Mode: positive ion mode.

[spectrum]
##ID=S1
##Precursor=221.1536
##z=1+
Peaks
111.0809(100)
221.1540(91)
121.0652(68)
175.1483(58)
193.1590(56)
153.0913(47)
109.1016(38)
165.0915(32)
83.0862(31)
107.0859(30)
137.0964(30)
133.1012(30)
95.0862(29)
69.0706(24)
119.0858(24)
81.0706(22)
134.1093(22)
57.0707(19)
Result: Composition C14H21O2+; not identified further. It comes off at 7.0 min.
Assigned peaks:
221.1540 = C14H21O2+ (precursor)
193.1590 = C13H21O+
175.1483 = C13H19+
165.0915 = C10H13O2+
153.0913 = C9H13O2+
137.0964 = C9H13O+
134.1093 = C10H14+•
133.1012 = C10H13+
121.0652 = C8H9O+
119.0858 = C9H11+
111.0809 = C7H11O+
109.1016 = C8H13+
107.0859 = C8H11+
95.0862 = C7H11+
83.0862 = C6H11+
81.0706 = C6H9+
69.0706 = C5H9+
57.0707 = C4H9+

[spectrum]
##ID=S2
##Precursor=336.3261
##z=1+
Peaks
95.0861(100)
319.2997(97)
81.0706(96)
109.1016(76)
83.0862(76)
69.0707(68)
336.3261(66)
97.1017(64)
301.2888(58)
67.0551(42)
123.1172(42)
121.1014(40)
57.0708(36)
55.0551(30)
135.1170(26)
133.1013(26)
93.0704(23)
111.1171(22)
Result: Composition C22H42NO+; not identified further. It comes off at 7.7 min.
Assigned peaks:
336.3261 = C22H42NO+ (precursor)
319.2997 = C22H39O+
135.1170 = C10H15+
133.1013 = C10H13+
123.1172 = C9H15+
121.1014 = C9H13+
111.1171 = C8H15+
109.1016 = C8H13+
97.1017 = C7H13+
95.0861 = C7H11+
93.0704 = C7H9+
83.0862 = C6H11+
81.0706 = C6H9+
69.0707 = C5H9+
67.0551 = C5H7+
57.0708 = C4H9+
55.0551 = C4H7+

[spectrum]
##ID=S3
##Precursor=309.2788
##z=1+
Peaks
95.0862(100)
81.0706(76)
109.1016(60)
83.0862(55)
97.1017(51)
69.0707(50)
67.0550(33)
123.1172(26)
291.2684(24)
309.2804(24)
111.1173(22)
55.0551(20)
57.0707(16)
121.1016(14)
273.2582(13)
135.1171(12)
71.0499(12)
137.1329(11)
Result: Composition C20H37O2+; not identified further. It comes off at 7.7 min.
Assigned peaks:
309.2804 = C20H37O2+ (precursor)
291.2684 = C20H35O+
273.2582 = C20H33+
137.1329 = C10H17+
135.1171 = C10H15+
123.1172 = C9H15+
121.1016 = C9H13+
111.1173 = C8H15+
109.1016 = C8H13+
97.1017 = C7H13+
95.0862 = C7H11+
83.0862 = C6H11+
81.0706 = C6H9+
71.0499 = C4H7O+
69.0707 = C5H9+
67.0550 = C5H7+
57.0707 = C4H9+
55.0551 = C4H7+

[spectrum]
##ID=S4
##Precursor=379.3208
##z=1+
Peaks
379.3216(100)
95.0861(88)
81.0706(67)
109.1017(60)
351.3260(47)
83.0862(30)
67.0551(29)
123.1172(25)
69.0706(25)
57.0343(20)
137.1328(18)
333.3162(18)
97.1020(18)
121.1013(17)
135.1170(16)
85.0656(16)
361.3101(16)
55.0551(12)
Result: Composition C24H43O3+; not identified further. It comes off at 7.9 min.
Assigned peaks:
379.3216 = C24H43O3+ (precursor)
351.3260 = C23H43O2+
333.3162 = C23H41O+
137.1328 = C10H17+
135.1170 = C10H15+
123.1172 = C9H15+
121.1013 = C9H13+
109.1017 = C8H13+
97.1020 = C7H13+
95.0861 = C7H11+
85.0656 = C5H9O+
83.0862 = C6H11+
81.0706 = C6H9+
69.0706 = C5H9+
67.0551 = C5H7+
57.0343 = C3H5O+
55.0551 = C4H7+

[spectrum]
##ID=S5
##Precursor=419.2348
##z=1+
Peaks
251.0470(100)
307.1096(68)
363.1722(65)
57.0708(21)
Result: Composition C24H36O4P+; not identified further. Possibly formed in the source. It comes off at 7.7 min.
Assigned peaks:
363.1722 = C20H28O4P+
307.1096 = C16H20O4P+
251.0470 = C12H12O4P+
57.0708 = C4H9+

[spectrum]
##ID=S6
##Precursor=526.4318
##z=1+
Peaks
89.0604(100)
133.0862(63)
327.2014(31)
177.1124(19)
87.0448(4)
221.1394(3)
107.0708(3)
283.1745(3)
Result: Likely formula C27H56O8 ([M+NH4]+, ion C27H60NO8+). It comes off at 7.4 min.
Assigned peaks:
87.0448 = C4H7O2+
Chance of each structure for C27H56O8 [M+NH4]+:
CCCCCCCCCCCCCOCCOCCOCCOCCOCCOCCOCCO 0.19
CCCCCCCCCCCC(C)OCCOCCOCCOCCOCCOCCOCCO (in silico) 0.10
none of these 0.71

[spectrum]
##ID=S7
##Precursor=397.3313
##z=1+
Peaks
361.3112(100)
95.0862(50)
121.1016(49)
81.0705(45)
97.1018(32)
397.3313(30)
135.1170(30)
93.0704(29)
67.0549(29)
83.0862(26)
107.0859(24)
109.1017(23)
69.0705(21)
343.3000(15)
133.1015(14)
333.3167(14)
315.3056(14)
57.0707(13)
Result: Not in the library, but it fragments like FA 22:1 offset by +58.0055 = +C2H2O2. 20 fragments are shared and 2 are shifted. Likely C24H44O4, observed as [M+H]+. The scaffold is a hypothesis. It comes off at 7.3 min.
Assigned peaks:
397.3313 = C24H45O4+ (precursor)
361.3112 = C24H41O2+
135.1170 = C10H15+
121.1016 = C9H13+
109.1017 = C8H13+
107.0859 = C8H11+
97.1018 = C7H13+
95.0862 = C7H11+
93.0704 = C7H9+
83.0862 = C6H11+
81.0705 = C6H9+
69.0705 = C5H9+
67.0549 = C5H7+
57.0707 = C4H9+

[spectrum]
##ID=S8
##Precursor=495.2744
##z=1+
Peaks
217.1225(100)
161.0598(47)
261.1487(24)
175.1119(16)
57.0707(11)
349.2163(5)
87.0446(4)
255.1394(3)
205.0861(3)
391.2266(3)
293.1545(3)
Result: Best ion formula, uncertain: C30H39O6+. It comes off at 8.0 min.
Assigned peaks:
349.2163 = C24H29O2+
261.1487 = C16H21O3+
217.1225 = C14H17O2+
175.1119 = C12H15O+
161.0598 = C10H9O2+
87.0446 = C4H7O2+
57.0707 = C4H9+

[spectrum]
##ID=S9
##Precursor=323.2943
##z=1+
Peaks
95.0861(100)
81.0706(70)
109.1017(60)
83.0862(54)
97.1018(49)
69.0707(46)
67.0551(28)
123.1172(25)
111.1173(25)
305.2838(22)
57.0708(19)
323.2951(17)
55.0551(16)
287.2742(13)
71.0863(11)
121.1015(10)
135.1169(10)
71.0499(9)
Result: Composition C21H39O2+; not identified further. It comes off at 8.0 min.
Assigned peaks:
323.2951 = C21H39O2+ (precursor)
287.2742 = C21H35+
135.1169 = C10H15+
123.1172 = C9H15+
121.1015 = C9H13+
111.1173 = C8H15+
109.1017 = C8H13+
97.1018 = C7H13+
95.0861 = C7H11+
83.0862 = C6H11+
81.0706 = C6H9+
71.0863 = C5H11+
71.0499 = C4H7O+
69.0707 = C5H9+
67.0551 = C5H7+
57.0708 = C4H9+
55.0551 = C4H7+

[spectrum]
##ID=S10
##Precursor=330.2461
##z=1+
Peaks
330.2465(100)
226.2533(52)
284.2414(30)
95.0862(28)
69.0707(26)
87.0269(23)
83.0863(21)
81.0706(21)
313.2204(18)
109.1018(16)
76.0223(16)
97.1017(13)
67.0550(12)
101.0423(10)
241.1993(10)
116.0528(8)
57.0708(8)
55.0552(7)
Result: Likely formula C18H35NO2S ([M+H]+, ion C18H36NO2S+). Class: Carboxylic acids and derivatives. It comes off at 6.7 min.
Assigned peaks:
330.2465 = C18H36NO2S+ (precursor)
313.2204 = C18H33O2S+
284.2414 = C17H34NS+
241.1993 = C15H29S+
226.2533 = C15H32N+
116.0528 = C5H10NS+
109.1018 = C8H13+
101.0423 = C5H9S+
97.1017 = C7H13+
95.0862 = C7H11+
87.0269 = C4H7S+
83.0863 = C6H11+
81.0706 = C6H9+
76.0223 = C2H6NS+
69.0707 = C5H9+
67.0550 = C5H7+
57.0708 = C4H9+
55.0552 = C4H7+
Chance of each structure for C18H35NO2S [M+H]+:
CCCCCCCCCCCCCCC1NC(C(=O)O)CS1 (in silico) 0.21
none of these 0.79

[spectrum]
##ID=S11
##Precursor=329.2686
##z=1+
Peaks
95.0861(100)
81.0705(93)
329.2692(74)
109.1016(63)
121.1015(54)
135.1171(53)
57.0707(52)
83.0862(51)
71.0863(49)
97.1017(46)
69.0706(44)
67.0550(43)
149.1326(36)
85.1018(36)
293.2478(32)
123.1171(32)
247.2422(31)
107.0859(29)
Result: Likely formula C19H36O4 ([M+H]+, ion C19H37O4+). It comes off at 6.9 min.
Assigned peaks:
329.2692 = C19H37O4+ (precursor)
293.2478 = C19H33O2+
247.2422 = C18H31+
149.1326 = C11H17+
135.1171 = C10H15+
123.1171 = C9H15+
121.1015 = C9H13+
109.1016 = C8H13+
107.0859 = C8H11+
97.1017 = C7H13+
95.0861 = C7H11+
85.1018 = C6H13+
83.0862 = C6H11+
81.0705 = C6H9+
71.0863 = C5H11+
69.0706 = C5H9+
67.0550 = C5H7+
57.0707 = C4H9+
Chance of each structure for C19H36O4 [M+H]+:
Nonadecandioic acid, O=C(O)CCCCCCCCCCCCCCCCCC(=O)O 0.24
18-methoxy-18-oxooctadecanoic acid, COC(=O)CCCCCCCCCCCCCCCCC(=O)O 0.07
none of these 0.69

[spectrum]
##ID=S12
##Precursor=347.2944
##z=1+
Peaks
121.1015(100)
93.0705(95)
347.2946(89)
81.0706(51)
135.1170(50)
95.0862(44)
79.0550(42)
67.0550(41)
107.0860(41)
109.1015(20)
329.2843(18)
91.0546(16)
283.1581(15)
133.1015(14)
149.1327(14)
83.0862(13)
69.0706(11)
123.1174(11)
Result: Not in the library, but it fragments like FA 18:4 ethyl ester offset by +42.0470 = +C3H6. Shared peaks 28, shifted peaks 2. Likely C23H38O2, observed as [M+H]+. Probably C3H6 more (longer chain); the site is not known. The link is tentative. It comes off at 6.8 min.
Assigned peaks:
347.2946 = C23H39O2+ (precursor)
149.1327 = C11H17+
135.1170 = C10H15+
133.1015 = C10H13+
123.1174 = C9H15+
121.1015 = C9H13+
109.1015 = C8H13+
107.0860 = C8H11+
95.0862 = C7H11+
93.0705 = C7H9+
91.0546 = C7H7+
83.0862 = C6H11+
81.0706 = C6H9+
79.0550 = C6H7+
69.0706 = C5H9+
67.0550 = C5H7+

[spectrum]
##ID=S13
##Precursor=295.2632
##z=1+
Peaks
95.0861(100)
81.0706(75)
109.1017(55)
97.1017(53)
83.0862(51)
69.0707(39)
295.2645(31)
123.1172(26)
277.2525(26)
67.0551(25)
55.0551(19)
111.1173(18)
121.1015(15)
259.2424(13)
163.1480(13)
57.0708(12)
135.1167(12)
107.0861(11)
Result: Composition C19H35O2+; not identified further. Class: Fatty Acyls. It comes off at 7.3 min.
Assigned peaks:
295.2645 = C19H35O2+ (precursor)
259.2424 = C19H31+
163.1480 = C12H19+
135.1167 = C10H15+
123.1172 = C9H15+
121.1015 = C9H13+
111.1173 = C8H15+
109.1017 = C8H13+
107.0861 = C8H11+
97.1017 = C7H13+
95.0861 = C7H11+
83.0862 = C6H11+
81.0706 = C6H9+
69.0707 = C5H9+
67.0551 = C5H7+
57.0708 = C4H9+
55.0551 = C4H7+

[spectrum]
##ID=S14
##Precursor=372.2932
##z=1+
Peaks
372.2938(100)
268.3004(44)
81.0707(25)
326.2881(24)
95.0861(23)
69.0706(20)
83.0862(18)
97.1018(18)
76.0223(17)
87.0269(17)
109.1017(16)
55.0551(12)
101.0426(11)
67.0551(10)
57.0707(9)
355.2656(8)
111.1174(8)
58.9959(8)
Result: Likely formula C21H41NO2S ([M+H]+, ion C21H42NO2S+). It comes off at 8.0 min.
Assigned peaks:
372.2938 = C21H42NO2S+ (precursor)
326.2881 = C20H40NS+
268.3004 = C18H38N+
111.1174 = C8H15+
109.1017 = C8H13+
101.0426 = C5H9S+
97.1018 = C7H13+
95.0861 = C7H11+
87.0269 = C4H7S+
83.0862 = C6H11+
81.0707 = C6H9+
76.0223 = C2H6NS+
69.0706 = C5H9+
67.0551 = C5H7+
58.9959 = C2H3S+
57.0707 = C4H9+
55.0551 = C4H7+
Chance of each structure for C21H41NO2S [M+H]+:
CCCCCCCCCCCCCCCCCC1NC(C(=O)O)CS1 (in silico) 0.20
none of these 0.80

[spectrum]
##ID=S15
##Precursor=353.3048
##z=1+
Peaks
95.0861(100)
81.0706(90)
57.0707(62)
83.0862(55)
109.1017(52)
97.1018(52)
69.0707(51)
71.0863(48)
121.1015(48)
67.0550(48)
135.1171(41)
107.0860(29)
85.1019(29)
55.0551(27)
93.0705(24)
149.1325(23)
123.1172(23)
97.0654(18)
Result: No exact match. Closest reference: FA 22:1 ([M+H]+ 339.3258), shifted by +13.9793 (+O -H2). (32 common, 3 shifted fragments) Likely C22H40O3, observed as [M+H]+. Most simply CH2 oxidized to a carbonyl, position undetermined. It comes off at 7.9 min.
Assigned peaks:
149.1325 = C11H17+
135.1171 = C10H15+
123.1172 = C9H15+
121.1015 = C9H13+
109.1017 = C8H13+
107.0860 = C8H11+
97.1018 = C7H13+
97.0654 = C6H9O+
95.0861 = C7H11+
93.0705 = C7H9+
85.1019 = C6H13+
83.0862 = C6H11+
81.0706 = C6H9+
71.0863 = C5H11+
69.0707 = C5H9+
67.0550 = C5H7+
57.0707 = C4H9+
55.0551 = C4H7+

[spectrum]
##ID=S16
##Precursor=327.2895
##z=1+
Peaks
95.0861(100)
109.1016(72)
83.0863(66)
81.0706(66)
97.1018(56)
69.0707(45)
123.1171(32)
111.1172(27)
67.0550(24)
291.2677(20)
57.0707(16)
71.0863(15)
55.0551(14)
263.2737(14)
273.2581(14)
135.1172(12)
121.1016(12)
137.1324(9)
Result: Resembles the [M+H]+ spectrum of FA 18:1 (m/z 283.2632); the precursor differs by +C2H4O. 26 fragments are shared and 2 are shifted. Likely C20H38O3, observed as [M+H]+. Treat the relationship as a lead only. It comes off at 7.7 min.
Assigned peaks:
137.1324 = C10H17+
135.1172 = C10H15+
123.1171 = C9H15+
121.1016 = C9H13+
111.1172 = C8H15+
109.1016 = C8H13+
97.1018 = C7H13+
95.0861 = C7H11+
83.0863 = C6H11+
81.0706 = C6H9+
71.0863 = C5H11+
69.0707 = C5H9+
67.0550 = C5H7+
57.0707 = C4H9+
55.0551 = C4H7+

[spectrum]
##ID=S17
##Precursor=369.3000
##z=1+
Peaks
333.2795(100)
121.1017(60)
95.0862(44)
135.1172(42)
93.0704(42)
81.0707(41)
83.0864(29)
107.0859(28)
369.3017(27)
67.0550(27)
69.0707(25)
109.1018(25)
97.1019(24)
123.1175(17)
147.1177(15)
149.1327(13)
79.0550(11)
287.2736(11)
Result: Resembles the [M+H]+ spectrum of FA 18:2 (m/z 281.2475); the precursor differs by +C4H8O2. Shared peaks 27, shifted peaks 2. So [M+H]+ of C22H40O4. The scaffold is a hypothesis. It comes off at 7.6 min.
Assigned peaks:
369.3017 = C22H41O4+ (precursor)
333.2795 = C22H37O2+
149.1327 = C11H17+
147.1177 = C11H15+
135.1172 = C10H15+
123.1175 = C9H15+
121.1017 = C9H13+
109.1018 = C8H13+
107.0859 = C8H11+
97.1019 = C7H13+
95.0862 = C7H11+
93.0704 = C7H9+
83.0864 = C6H11+
81.0707 = C6H9+
69.0707 = C5H9+
67.0550 = C5H7+

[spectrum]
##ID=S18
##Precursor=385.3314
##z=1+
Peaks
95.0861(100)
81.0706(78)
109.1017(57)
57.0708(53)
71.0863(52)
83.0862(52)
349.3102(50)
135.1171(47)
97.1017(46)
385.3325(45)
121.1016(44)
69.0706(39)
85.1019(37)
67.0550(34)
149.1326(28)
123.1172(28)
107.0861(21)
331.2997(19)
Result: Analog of FA 22:1; mass difference +46.0055, +CH2O2. (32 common, 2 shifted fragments) Likely C23H44O4, observed as [M+H]+. The scaffold is a hypothesis. It comes off at 8.2 min.
Assigned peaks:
385.3325 = C23H45O4+ (precursor)
149.1326 = C11H17+
135.1171 = C10H15+
123.1172 = C9H15+
121.1016 = C9H13+
109.1017 = C8H13+
107.0861 = C8H11+
97.1017 = C7H13+
95.0861 = C7H11+
85.1019 = C6H13+
83.0862 = C6H11+
81.0706 = C6H9+
71.0863 = C5H11+
69.0706 = C5H9+
67.0550 = C5H7+
57.0708 = C4H9+

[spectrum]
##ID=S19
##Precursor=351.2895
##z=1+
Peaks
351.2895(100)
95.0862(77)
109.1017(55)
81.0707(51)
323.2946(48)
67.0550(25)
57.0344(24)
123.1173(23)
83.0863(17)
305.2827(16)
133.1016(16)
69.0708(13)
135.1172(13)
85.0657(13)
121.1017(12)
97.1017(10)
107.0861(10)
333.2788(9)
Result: Composition C22H39O3+; not identified further. It comes off at 7.3 min.
Assigned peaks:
351.2895 = C22H39O3+ (precursor)
323.2946 = C21H39O2+
135.1172 = C10H15+
133.1016 = C10H13+
123.1173 = C9H15+
121.1017 = C9H13+
109.1017 = C8H13+
107.0861 = C8H11+
97.1017 = C7H13+
95.0862 = C7H11+
85.0657 = C5H9O+
83.0863 = C6H11+
81.0707 = C6H9+
69.0708 = C5H9+
67.0550 = C5H7+
57.0344 = C3H5O+

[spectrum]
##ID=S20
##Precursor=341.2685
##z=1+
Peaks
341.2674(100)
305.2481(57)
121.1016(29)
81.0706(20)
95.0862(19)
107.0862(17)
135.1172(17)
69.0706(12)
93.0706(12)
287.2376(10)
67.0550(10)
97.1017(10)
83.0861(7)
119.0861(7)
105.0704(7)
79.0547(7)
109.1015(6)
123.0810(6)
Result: Tentative: 11-deoxy Prostaglandin F1-beta (C20H36O4, [M+H]+), CCCCCC(O)C=CC1CCC(O)C1CCCCCCC(=O)O, or a close isomer. It comes off at 7.0 min.
Assigned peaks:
341.2674 = C20H37O4+ (precursor)
305.2481 = C20H33O2+
287.2376 = C20H31O+
135.1172 = C10H15+
121.1016 = C9H13+
119.0861 = C9H11+
109.1015 = C8H13+
107.0862 = C8H11+
105.0704 = C8H9+
97.1017 = C7H13+
95.0862 = C7H11+
93.0706 = C7H9+
83.0861 = C6H11+
81.0706 = C6H9+
79.0547 = C6H7+
69.0706 = C5H9+
67.0550 = C5H7+

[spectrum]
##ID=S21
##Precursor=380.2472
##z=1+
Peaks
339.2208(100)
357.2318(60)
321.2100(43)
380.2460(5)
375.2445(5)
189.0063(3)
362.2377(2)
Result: Unknown. It comes off at 6.8 min.

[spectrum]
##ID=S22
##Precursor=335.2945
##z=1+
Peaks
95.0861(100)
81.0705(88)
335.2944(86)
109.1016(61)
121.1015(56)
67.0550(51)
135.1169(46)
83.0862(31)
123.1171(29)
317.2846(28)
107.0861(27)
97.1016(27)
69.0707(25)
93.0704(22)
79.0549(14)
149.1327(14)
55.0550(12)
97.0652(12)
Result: Composition C22H39O2+; not identified further. It comes off at 7.9 min.
Assigned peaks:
335.2944 = C22H39O2+ (precursor)
317.2846 = C22H37O+
149.1327 = C11H17+
135.1169 = C10H15+
123.1171 = C9H15+
121.1015 = C9H13+
109.1016 = C8H13+
107.0861 = C8H11+
97.1016 = C7H13+
97.0652 = C6H9O+
95.0861 = C7H11+
93.0704 = C7H9+
83.0862 = C6H11+
81.0705 = C6H9+
79.0549 = C6H7+
69.0707 = C5H9+
67.0550 = C5H7+
55.0550 = C4H7+

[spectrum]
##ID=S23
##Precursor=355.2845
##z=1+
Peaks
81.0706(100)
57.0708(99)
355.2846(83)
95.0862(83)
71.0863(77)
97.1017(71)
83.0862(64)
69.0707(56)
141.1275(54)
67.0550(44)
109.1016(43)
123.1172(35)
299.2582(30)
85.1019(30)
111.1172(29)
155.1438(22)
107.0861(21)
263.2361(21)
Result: Composition C21H39O4+; not identified further. It comes off at 6.7 min.
Assigned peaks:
355.2846 = C21H39O4+ (precursor)
299.2582 = C18H35O3+
155.1438 = C10H19O+
141.1275 = C9H17O+
123.1172 = C9H15+
111.1172 = C8H15+
109.1016 = C8H13+
107.0861 = C8H11+
97.1017 = C7H13+
95.0862 = C7H11+
85.1019 = C6H13+
83.0862 = C6H11+
81.0706 = C6H9+
71.0863 = C5H11+
69.0707 = C5H9+
67.0550 = C5H7+
57.0708 = C4H9+

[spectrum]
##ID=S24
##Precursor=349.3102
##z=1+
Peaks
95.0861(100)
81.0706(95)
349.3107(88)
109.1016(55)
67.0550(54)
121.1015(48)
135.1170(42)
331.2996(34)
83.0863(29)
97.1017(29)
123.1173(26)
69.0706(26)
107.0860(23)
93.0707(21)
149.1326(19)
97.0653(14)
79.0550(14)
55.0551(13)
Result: Composition C23H41O2+; not identified further. May be an in-source fragment of S18. It comes off at 8.1 min.
Assigned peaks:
349.3107 = C23H41O2+ (precursor)
149.1326 = C11H17+
135.1170 = C10H15+
123.1173 = C9H15+
121.1015 = C9H13+
109.1016 = C8H13+
107.0860 = C8H11+
97.1017 = C7H13+
97.0653 = C6H9O+
95.0861 = C7H11+
93.0707 = C7H9+
83.0863 = C6H11+
81.0706 = C6H9+
79.0550 = C6H7+
69.0706 = C5H9+
67.0550 = C5H7+
55.0551 = C4H7+

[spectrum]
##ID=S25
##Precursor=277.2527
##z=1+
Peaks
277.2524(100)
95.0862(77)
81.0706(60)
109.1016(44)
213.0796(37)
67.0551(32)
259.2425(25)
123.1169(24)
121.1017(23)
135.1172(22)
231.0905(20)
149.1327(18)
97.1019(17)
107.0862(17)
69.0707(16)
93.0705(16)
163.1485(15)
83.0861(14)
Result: Composition C19H33O+; not identified further. It comes off at 7.3 min.
Assigned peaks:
277.2524 = C19H33O+ (precursor)
259.2425 = C19H31+
163.1485 = C12H19+
149.1327 = C11H17+
135.1172 = C10H15+
123.1169 = C9H15+
121.1017 = C9H13+
109.1016 = C8H13+
107.0862 = C8H11+
97.1019 = C7H13+
95.0862 = C7H11+
93.0705 = C7H9+
83.0861 = C6H11+
81.0706 = C6H9+
69.0707 = C5H9+
67.0551 = C5H7+

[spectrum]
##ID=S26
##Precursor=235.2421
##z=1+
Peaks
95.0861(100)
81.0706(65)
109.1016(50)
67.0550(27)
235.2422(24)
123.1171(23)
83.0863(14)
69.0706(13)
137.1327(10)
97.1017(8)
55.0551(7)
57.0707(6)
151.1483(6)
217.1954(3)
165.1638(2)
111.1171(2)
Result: Composition C17H31+; not identified further. It comes off at 7.0 min.
Assigned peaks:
235.2422 = C17H31+ (precursor)
151.1483 = C11H19+
137.1327 = C10H17+
123.1171 = C9H15+
109.1016 = C8H13+
97.1017 = C7H13+
95.0861 = C7H11+
83.0863 = C6H11+
81.0706 = C6H9+
69.0706 = C5H9+
67.0550 = C5H7+
57.0707 = C4H9+
55.0551 = C4H7+
Chance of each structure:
heptadeca-8,10-dien-7-ol, CCCCCCC=CC=CC(O)CCCCCC as [M+H-H2O]+ 0.14
heptadeca-9,11-dien-8-ol, CCCCCC=CC=CC(O)CCCCCCC as [M+H-H2O]+ 0.14
heptadeca-7,9-dien-6-ol, CCCCCCCC=CC=CC(O)CCCCC as [M+H-H2O]+ 0.13
3Z,6Z,9Z-Heptadecatriene, CCC=CCC=CCC=CCCCCCCC as [M+H]+ 0.08
none of these 0.51

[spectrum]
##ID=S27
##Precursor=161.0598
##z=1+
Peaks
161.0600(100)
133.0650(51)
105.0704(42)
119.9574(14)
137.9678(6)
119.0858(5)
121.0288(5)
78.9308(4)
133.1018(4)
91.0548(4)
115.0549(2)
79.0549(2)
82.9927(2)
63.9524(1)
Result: Composition C10H9O2+; not identified further. It comes off at 8.0 min.
Assigned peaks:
161.0600 = C10H9O2+ (precursor)
133.0650 = C9H9O+
121.0288 = C7H5O2+
115.0549 = C9H7+
105.0704 = C8H9+
91.0548 = C7H7+
79.0549 = C6H7+

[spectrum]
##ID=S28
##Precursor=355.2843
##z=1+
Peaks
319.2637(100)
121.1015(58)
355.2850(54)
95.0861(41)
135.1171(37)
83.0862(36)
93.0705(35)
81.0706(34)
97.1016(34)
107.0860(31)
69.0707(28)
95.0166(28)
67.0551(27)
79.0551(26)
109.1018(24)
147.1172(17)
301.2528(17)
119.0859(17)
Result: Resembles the [M+H]+ spectrum of FA 18:2;O (m/z 297.2424); the precursor differs by +C3H6O. (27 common, 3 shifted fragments) Formula C21H38O4, [M+H]+. The scaffold is a hypothesis. It comes off at 7.3 min.
Assigned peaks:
355.2850 = C21H39O4+ (precursor)
319.2637 = C21H35O2+
301.2528 = C21H33O+
147.1172 = C11H15+
135.1171 = C10H15+
121.1015 = C9H13+
119.0859 = C9H11+
109.1018 = C8H13+
107.0860 = C8H11+
97.1016 = C7H13+
95.0861 = C7H11+
93.0705 = C7H9+
83.0862 = C6H11+
81.0706 = C6H9+
79.0551 = C6H7+
69.0707 = C5H9+
67.0551 = C5H7+

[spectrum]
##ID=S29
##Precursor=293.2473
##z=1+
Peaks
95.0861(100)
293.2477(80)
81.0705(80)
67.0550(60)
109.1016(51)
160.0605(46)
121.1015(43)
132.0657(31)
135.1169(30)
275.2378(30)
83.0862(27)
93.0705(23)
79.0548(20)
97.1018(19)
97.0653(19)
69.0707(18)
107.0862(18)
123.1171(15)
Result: Composition C19H33O2+; not identified further. Class: Fatty Acyls. It comes off at 6.9 min.
Assigned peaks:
293.2477 = C19H33O2+ (precursor)
275.2378 = C19H31O+
135.1169 = C10H15+
123.1171 = C9H15+
121.1015 = C9H13+
109.1016 = C8H13+
107.0862 = C8H11+
97.1018 = C7H13+
97.0653 = C6H9O+
95.0861 = C7H11+
93.0705 = C7H9+
83.0862 = C6H11+
81.0705 = C6H9+
79.0548 = C6H7+
69.0707 = C5H9+
67.0550 = C5H7+

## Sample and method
Source: Homo sapiens
Acquired on: Q Exactive
Material: blood plasma
Extract: methanol-water (4:1)
Method: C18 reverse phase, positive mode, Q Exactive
Clinical group: healthy
Project: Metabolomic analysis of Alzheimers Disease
Keywords: Alzheimer's, Plasma, CSF
